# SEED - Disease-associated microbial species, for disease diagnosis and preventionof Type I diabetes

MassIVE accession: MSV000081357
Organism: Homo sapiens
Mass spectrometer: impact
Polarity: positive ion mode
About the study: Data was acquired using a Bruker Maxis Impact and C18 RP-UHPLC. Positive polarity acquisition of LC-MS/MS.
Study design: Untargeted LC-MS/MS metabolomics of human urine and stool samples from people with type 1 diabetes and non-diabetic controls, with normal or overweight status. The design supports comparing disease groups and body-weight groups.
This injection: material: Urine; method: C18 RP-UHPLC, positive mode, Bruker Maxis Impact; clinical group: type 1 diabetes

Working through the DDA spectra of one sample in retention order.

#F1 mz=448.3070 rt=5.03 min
TOP [60-100%]: 309.258 [C23H33+]
HIGH [25-60%]: 145.101 [C11H13+]; 337.252 [C24H33O+]; 355.263 [C24H35O2+ (loss of C2H7NO3)]
MID [5-25%]: 147.116 [C11H15+]; 149.132 [C11H17+]; 161.133 [C12H17+]; 199.148 [C15H19+]; 201.163 [C15H21+]; 213.164 [C16H21+]; 215.178 [C16H23+]; 245.153 [C16H21O2+]; 310.261; 319.241 [C24H31+]; 356.268; 373.273 [C24H37O3+ (loss of C2H5NO2)]; 412.285 [C26H38NO3+ (loss of 2 H2O)]; 448.309 [precursor]
-> The ion is C26H42NO5+. Class: Steroids and steroid derivatives.

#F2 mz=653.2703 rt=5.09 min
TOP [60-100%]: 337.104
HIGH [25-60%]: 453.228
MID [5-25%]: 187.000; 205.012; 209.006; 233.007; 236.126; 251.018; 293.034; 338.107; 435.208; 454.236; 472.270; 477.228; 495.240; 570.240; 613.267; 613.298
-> Unknown.

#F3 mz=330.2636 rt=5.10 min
TOP [60-100%]: 85.029 [C4H5O2+]; 149.059 [C9H9O2+]
HIGH [25-60%]: 330.265 [precursor]
MID [5-25%]: 99.044 [C5H7O2+]; 105.033 [C7H5O+]; 144.100; 150.064; 187.168 [C11H23O2+]; 268.123; 271.191 [C15H27O4+ (loss of C3H9N)]; 298.132
LOW [0-5%]: 238.107
-> The ion is C18H36NO4+. Class: Fatty Acyls.

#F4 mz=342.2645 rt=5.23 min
TOP [60-100%]: 85.029 [C4H5O2+]
HIGH [25-60%]: 342.265 [precursor]
MID [5-25%]: 86.033; 99.046; 105.032 [C7H5O+]; 121.100 [C9H13+]; 144.103; 157.049 [C7H9O4+]; 163.077; 163.149; 181.159 [C12H21O+]; 232.924; 250.937; 283.189 [C16H27O4+ (loss of C3H9N)]
LOW [0-5%]: 199.172
-> Level 3: CAR 12:1 | C19H35NO4 | [M+H]+. The chain is known only by its carbons and double bonds.
